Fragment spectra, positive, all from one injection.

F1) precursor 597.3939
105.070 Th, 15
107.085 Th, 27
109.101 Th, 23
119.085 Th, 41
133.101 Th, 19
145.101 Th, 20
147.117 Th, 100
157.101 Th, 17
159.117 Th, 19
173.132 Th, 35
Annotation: The ion is C40H53O4+. It comes off at 8.1 min.
Peak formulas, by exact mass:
  105.070 C8H9+
  107.085 C8H11+
  109.101 C8H13+
  119.085 C9H11+
  133.101 C10H13+
  145.101 C11H13+
  147.117 C11H15+
  157.101 C12H13+
  159.117 C12H15+
  173.132 C13H17+

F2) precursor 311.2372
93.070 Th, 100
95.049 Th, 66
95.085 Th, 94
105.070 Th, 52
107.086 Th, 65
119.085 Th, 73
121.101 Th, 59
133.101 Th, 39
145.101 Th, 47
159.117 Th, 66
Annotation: The ion is C22H31O+. It comes off at 8.0 min.
Peak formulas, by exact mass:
  93.070 C7H9+
  95.049 C6H7O+
  95.085 C7H11+
  105.070 C8H9+
  107.086 C8H11+
  119.085 C9H11+
  121.101 C9H13+
  133.101 C10H13+
  145.101 C11H13+
  159.117 C12H15+

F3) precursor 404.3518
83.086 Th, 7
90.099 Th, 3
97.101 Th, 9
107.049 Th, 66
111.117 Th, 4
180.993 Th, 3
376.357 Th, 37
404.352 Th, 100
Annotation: The ion is C26H46NO2+. It comes off at 8.0 min.
Ranked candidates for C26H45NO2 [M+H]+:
  17% N-[(4-hydroxyphenyl)methyl]nonadecanamide, CCCCCCCCCCCCCCCCCCC(=O)NCc1ccc(O)cc1
  5% 2-(4-hydroxyphenyl)-N-octadecylacetamide, CCCCCCCCCCCCCCCCCCNC(=O)Cc1ccc(O)cc1
  4% N-octadecyl-2-phenoxyacetamide, CCCCCCCCCCCCCCCCCCNC(=O)COc1ccccc1
  74% other
Peak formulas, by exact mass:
  83.086 C6H11+
  97.101 C7H13+
  107.049 C7H7O+
  111.117 C8H15+
  376.357 C25H46NO+ loss of CO
  404.352 C26H46NO2+ (precursor)

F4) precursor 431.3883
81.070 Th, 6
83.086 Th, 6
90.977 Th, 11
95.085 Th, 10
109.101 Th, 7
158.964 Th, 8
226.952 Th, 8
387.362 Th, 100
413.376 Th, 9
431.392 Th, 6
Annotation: Tentative composition C29H51O2+. It comes off at 8.0 min.
Peak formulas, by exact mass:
  81.070 C6H9+
  83.086 C6H11+
  95.085 C7H11+
  109.101 C8H13+
  387.362 C27H47O+ loss of C2H4O
  413.376 C29H49O+ loss of H2O
  431.392 C29H51O2+ (precursor)

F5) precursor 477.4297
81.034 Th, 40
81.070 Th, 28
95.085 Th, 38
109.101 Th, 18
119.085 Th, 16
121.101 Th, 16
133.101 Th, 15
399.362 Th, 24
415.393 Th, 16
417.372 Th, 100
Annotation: Likely formula C31H56O3 ([M+H]+, ion C31H57O3+). It comes off at 8.1 min.
Peak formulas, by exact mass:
  81.034 C5H5O+
  81.070 C6H9+
  95.085 C7H11+
  109.101 C8H13+
  119.085 C9H11+
  121.101 C9H13+
  133.101 C10H13+
  399.362 C28H47O+ loss of C3H10O2
  415.393 C29H51O+ loss of C2H6O2
  417.372 C28H49O2+ loss of C3H8O

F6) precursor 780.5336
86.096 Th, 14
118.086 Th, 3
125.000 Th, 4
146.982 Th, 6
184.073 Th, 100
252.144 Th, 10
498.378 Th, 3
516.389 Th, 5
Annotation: Unassigned. It comes off at 8.3 min.

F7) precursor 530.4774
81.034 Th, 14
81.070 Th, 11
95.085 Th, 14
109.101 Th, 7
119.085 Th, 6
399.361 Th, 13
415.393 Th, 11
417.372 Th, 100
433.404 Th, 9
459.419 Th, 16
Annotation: Likely formula C31H60O5 ([M+NH4]+, ion C31H64NO5+). It comes off at 8.2 min.
Peak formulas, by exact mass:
  81.034 C5H5O+
  81.070 C6H9+
  95.085 C7H11+
  109.101 C8H13+
  119.085 C9H11+
  399.361 C28H47O+
  415.393 C29H51O+
  417.372 C28H49O2+
  433.404 C29H53O2+ loss of C2H11NO3
  459.419 C31H55O2+ loss of H9NO3

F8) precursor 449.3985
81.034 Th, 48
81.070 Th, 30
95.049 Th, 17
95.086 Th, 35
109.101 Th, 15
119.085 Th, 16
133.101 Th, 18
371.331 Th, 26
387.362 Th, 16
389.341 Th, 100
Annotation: Tentative composition C29H53O3+. It comes off at 7.9 min.
Peak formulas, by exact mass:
  81.034 C5H5O+
  81.070 C6H9+
  95.049 C6H7O+
  95.086 C7H11+
  109.101 C8H13+
  119.085 C9H11+
  133.101 C10H13+
  371.331 C26H43O+ loss of C3H10O2
  387.362 C27H47O+ loss of C2H6O2
  389.341 C26H45O2+ loss of C3H8O

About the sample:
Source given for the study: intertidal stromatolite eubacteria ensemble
Acquired on: Q Exactive
Preparation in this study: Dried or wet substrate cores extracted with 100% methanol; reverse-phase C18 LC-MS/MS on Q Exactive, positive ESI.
Material: stromatolite substrate core
Extract: methanol (100%)
Core depth: top
Time: day 2
Method: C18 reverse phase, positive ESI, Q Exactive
Setting: Middle of pool
Title: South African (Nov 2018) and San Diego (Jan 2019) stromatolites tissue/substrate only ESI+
